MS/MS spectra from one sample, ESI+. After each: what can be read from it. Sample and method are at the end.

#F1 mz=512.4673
+ 0-5% at m/z 59.0498, 62.0607 [C2H8NO+], 102.0917 [C5H12NO+], 103.0754, 129.0914 [C7H13O2+], 228.1952, 370.3314.
++ 5-30% at m/z 73.0290 [C3H5O2+], 123.1169 [C9H15+], 311.2939 [C20H39O2+], 328.3203 [C20H42NO2+].
+++ 30-100% at m/z 368.3519 [C23H46NO2+], 512.4666 [C31H62NO4+ precursor].
Result: Ion formula C31H62NO4+; adduct and structure open. Class: Fatty Acyls. Eluted at 7.6 min.

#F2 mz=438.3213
++ 5-30% at m/z 81.0704 [C6H9+], 85.0289 [C4H5O2+], 88.0398 [C3H6NO2+], 95.0858 [C7H11+], 117.0547 [C5H9O3+], 121.1014 [C9H13+], 142.0862 [C7H12NO2+], 160.0968 [C7H14NO3+], 188.0918 [C8H14NO4+], 233.2258 [C17H29+], 262.2521 [C18H32N+], 360.2887 [C23H38NO2+], 374.3049 [C24H40NO2+], 392.3156 [C24H42NO3+].
+++ 30-100% at m/z 308.2580 [C19H34NO2+], 406.2945 [C24H40NO4+], 420.3102 [C25H42NO4+], 438.3206 [C25H44NO5+ precursor].
Result: Likely formula C25H43NO5 ([M+H]+, ion C25H44NO5+). Eluted at 7.7 min.

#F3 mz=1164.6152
++ 5-30% at m/z 85.0288 [C4H5O2+], 95.0859 [C7H11+], 149.1321 [C11H17+], 157.0494 [C7H9O4+], 161.1321 [C12H17+], 187.1480 [C14H19+], 189.1635 [C14H21+], 201.1632 [C15H21+], 205.0707 [C8H13O6+], 205.1586 [C14H21O+], 207.1742 [C14H23O+], 349.2888 [C26H37+], 385.3096 [C26H41O2+], 439.3561 [C30H47O2+].
+++ 30-100% at m/z 97.0287 [C5H5O2+], 115.0391 [C5H7O3+], 175.0599 [C7H11O5+], 367.2987 [C26H39O+].
Result: Likely formula C56H90O24 ([M+NH4]+, ion C56H94NO24+). Eluted at 6.7 min.

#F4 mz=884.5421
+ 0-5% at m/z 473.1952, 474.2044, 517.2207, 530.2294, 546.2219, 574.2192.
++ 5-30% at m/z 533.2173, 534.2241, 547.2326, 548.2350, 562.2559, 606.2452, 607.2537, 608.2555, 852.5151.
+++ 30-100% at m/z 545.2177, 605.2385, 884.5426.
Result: Unassigned. Eluted at 8.1 min.

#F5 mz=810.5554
+ 0-5% at m/z 149.0959 [C10H13O+].
++ 5-30% at m/z 57.0706 [C4H9+], 85.1018 [C6H13+], 131.0703 [C6H11O3+], 147.0809 [C10H11O+], 165.0912 [C10H13O2+], 175.0973 [C8H15O4+], 177.1121 [C8H17O4+], 184.0733 [C9H12O4+•], 221.1396, 247.2050 [C17H27O+], 273.2205 [C19H29O+], 810.5483 [C41H80NO14+ precursor].
+++ 30-100% at m/z 71.0861 [C5H11+], 87.0446 [C4H7O2+], 89.0602 [C4H9O2+], 133.0859 [C6H13O3+], 291.2323 [C19H31O2+].
Result: Likely formula C41H76O14 ([M+NH4]+, ion C41H80NO14+). Eluted at 8.4 min.
Candidates for C41H76O14 [M+NH4]+, with the chance of each: CCCCCCCCCc1ccc(OCCOCCOCCOCCOCCOCCOCCOCCOCCOCCOCCOCCOCCO)cc1 46%; CCCCCCC(C)(C)c1ccc(OCCOCCOCCOCCOCCOCCOCCOCCOCCOCCOCCOCCOCCO)cc1 7%; CCC(C)CCC(CC)c1ccc(OCCOCCOCCOCCOCCOCCOCCOCCOCCOCCOCCOCCOCCO)cc1 5%; CCCCCC(C)(CC)c1ccc(OCCOCCOCCOCCOCCOCCOCCOCCOCCOCCOCCOCCOCCO)cc1 4%; none of these 38%

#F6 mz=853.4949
+ 0-5% at m/z 161.1322 [C12H17+], 205.0687, 263.3323, 749.0162, 840.0331.
++ 5-30% at m/z 69.0341 [C4H5O+], 135.1171 [C10H15+], 175.0596 [C7H11O5+], 189.1637 [C14H21+], 199.0597 [C9H11O5+], 203.1794 [C15H23+], 217.0697 [C9H13O6+], 367.3008 [C26H39O+], 564.8197, 828.1528.
+++ 30-100% at m/z 97.0287 [C5H5O2+], 139.0388 [C7H7O3+], 157.0496 [C7H9O4+].
Result: Likely formula C45H72O15 ([M+H]+, ion C45H73O15+). Class: Steroids and steroid derivatives. Eluted at 6.7 min.

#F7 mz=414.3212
+ 0-5% at m/z 71.0861 [C5H11+].
++ 5-30% at m/z 60.0452 [C2H6NO+], 74.0243 [C2H4NO2+], 85.0290 [C4H5O2+], 117.0548 [C5H9O3+], 142.0863 [C7H12NO2+], 160.0968 [C7H14NO3+], 188.0920 [C8H14NO4+], 236.2361 [C16H30N+], 252.2680 [C17H34N+], 282.2425 [C17H32NO2+], 336.2897 [C21H38NO2+], 350.3051 [C22H40NO2+], 382.2949 [C22H40NO4+].
+++ 30-100% at m/z 88.0397 [C3H6NO2+], 284.2581 [C17H34NO2+], 396.3105 [C23H42NO4+], 414.3210 [C23H44NO5+ precursor].
Result: Likely formula C23H43NO5 ([M+H]+, ion C23H44NO5+). Eluted at 7.9 min.

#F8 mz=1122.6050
++ 5-30% at m/z 85.0290 [C4H5O2+], 109.0287 [C6H5O2+], 115.0391 [C5H7O3+], 127.0390 [C6H7O3+], 149.1321 [C11H17+], 159.1173 [C12H15+], 161.1328 [C12H17+], 187.0603 [C8H11O5+], 187.1487 [C14H19+], 201.1640 [C15H21+], 203.1788 [C15H23+], 349.2886 [C26H37+].
+++ 30-100% at m/z 97.0287 [C5H5O2+], 189.1636 [C14H21+], 205.0706 [C8H13O6+], 367.2992 [C26H39O+], 385.3087 [C26H41O2+], 439.3564 [C30H47O2+].
Result: Likely formula C54H88O23 ([M+NH4]+, ion C54H92NO23+). Eluted at 6.6 min.

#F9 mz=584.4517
+ 0-5% at m/z 81.0704, 145.0498 [C6H9O4+], 300.2891, 366.3375.
++ 5-30% at m/z 102.0916 [C5H12NO+], 123.1169 [C9H15+], 283.2628 [C18H35O2+].
+++ 30-100% at m/z 340.3207 [C21H42NO2+], 584.4517 [C33H62NO7+ precursor].
Result: Likely formula C33H61NO7 ([M+H]+, ion C33H62NO7+). Class: Fatty Acyls. Eluted at 7.6 min.
Candidates for C33H61NO7 [M+H]+, with the chance of each: CCCCCCCCCCCCCCCC(=O)OCCN1C(C)(C)CC(OC(=O)CCC(=O)OCCO)CC1(C)C (in silico) 19%; none of these 81%

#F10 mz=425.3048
+ 0-5% at m/z 55.0549, 95.0860 [C7H11+], 109.1013, 425.3028 [C28H41O3+ precursor].
++ 5-30% at m/z 57.0707 [C4H9+], 81.0704 [C6H9+], 83.0860 [C6H11+], 97.0650 [C6H9O+], 171.0802 [C12H11O+], 173.0960 [C12H13O+], 184.0882, 189.0909 [C12H13O2+], 227.1064 [C15H15O2+], 265.1578 [C19H21O+], 408.3019 [C28H40O2+•].
+++ 30-100% at m/z 69.0705 [C5H9+], 186.1038 [C13H14O+•], 213.1271 [C15H17O+].
Result: Ion formula C28H41O3+; adduct and structure open. Eluted at 7.7 min.

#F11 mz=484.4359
+ 0-5% at m/z 59.0499, 62.0606 [C2H8NO+], 85.0654, 102.0917 [C5H12NO+], 366.3351.
++ 5-30% at m/z 73.0290 [C3H5O2+], 103.0756 [C5H11O2+], 123.1169 [C9H15+], 129.0909 [C7H13O2+], 283.2625 [C18H35O2+], 300.2895 [C18H38NO2+].
+++ 30-100% at m/z 340.3207 [C21H42NO2+], 484.4358 [C29H58NO4+ precursor].
Result: Ion formula C29H58NO4+; adduct and structure open. Class: Fatty Acyls. Eluted at 7.5 min.

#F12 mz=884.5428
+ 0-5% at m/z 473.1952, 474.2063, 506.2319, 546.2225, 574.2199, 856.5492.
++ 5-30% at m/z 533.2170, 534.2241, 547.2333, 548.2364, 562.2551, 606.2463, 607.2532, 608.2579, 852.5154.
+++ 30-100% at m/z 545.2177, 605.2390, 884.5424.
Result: No annotation. Eluted at 8.4 min.

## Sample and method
Sample origin: Asplenium musifolium
Instrument: Orbitrap Fusion
Study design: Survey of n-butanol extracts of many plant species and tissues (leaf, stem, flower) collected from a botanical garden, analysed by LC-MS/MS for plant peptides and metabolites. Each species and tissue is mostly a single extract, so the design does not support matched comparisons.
Material: stem
Setting: botanical garden, adult live plants
Title: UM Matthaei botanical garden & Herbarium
